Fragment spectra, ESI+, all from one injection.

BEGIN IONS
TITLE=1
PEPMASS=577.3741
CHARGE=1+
57.070 1 C4H9+
59.049 1 C3H7O+
71.086 1 C5H11+
85.101 1 C6H13+
87.044 1 C4H7O2+
89.060 4
133.086 1
577.375 100 precursor
END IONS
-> Ion C33H53O8+; neutral C33H52O8, RDBE 8; structure open. Retention 1240 s.

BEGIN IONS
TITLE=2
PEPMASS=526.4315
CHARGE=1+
57.070 56 C4H9+
59.049 35 C3H7O+
69.070 8 C5H9+
71.086 88 C5H11+
73.065 8 C4H9O+
83.086 6 C6H11+
85.101 75 C6H13+
87.044 8 C4H7O2+
87.081 11 C5H11O+
89.060 100
97.101 3
99.117 7 C7H15+
101.060 4
103.076 31 C5H11O2+
117.091 5 C6H13O2+
131.107 8 C7H15O2+
133.086 22
141.164 6 C10H21+
147.102 9 C7H15O3+
177.112 5
185.190 4
207.166 5
END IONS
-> C27H60NO8+; most likely C27H56O8 as [M+NH4]+. No structure assigned. Likely class: Organooxygen compounds. Retention 1233 s.
Candidates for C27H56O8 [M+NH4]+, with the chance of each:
CCCCCCCCCCOCC(C)OCC(C)OCC(C)OCCOCCOCCOCCO (in silico), p=0.18
not listed, p=0.82

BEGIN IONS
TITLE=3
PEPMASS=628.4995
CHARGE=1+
57.070 56 C4H9+
59.049 36 C3H7O+
69.070 6 C5H9+
71.086 92 C5H11+
73.065 7 C4H9O+
83.086 8 C6H11+
85.101 79 C6H13+
87.044 12 C4H7O2+
87.081 11 C5H11O+
89.060 100 C4H9O2+
99.117 8 C7H15+
101.060 6 C5H9O2+
103.075 28 C5H11O2+
117.091 6 C6H13O2+
129.091 3
131.107 8 C7H15O2+
133.086 21 C6H13O3+
141.164 8 C10H21+
147.102 9 C7H15O3+
229.216 4 C14H29O2+
606.059 4
606.396 4
END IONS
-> C32H70NO10+; most likely C32H66O10 as [M+NH4]+. No structure assigned. Retention 1240 s.
Candidates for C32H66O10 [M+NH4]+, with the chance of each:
CCCCCCCCCCOCC(C)OCC(C)OCC(C)OCC(C)OCCOCCOCCOCCOCCO (in silico), p=0.17
not listed, p=0.83

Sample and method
Acquired on: Q Exactive HF
Study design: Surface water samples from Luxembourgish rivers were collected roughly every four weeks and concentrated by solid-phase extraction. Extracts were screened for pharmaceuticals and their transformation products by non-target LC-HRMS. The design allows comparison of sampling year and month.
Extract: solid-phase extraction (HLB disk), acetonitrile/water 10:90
Setting: river, Luxembourg monitoring
Method: LC-HRMS Q Exactive HF, positive mode
Material: river surface water
Dataset: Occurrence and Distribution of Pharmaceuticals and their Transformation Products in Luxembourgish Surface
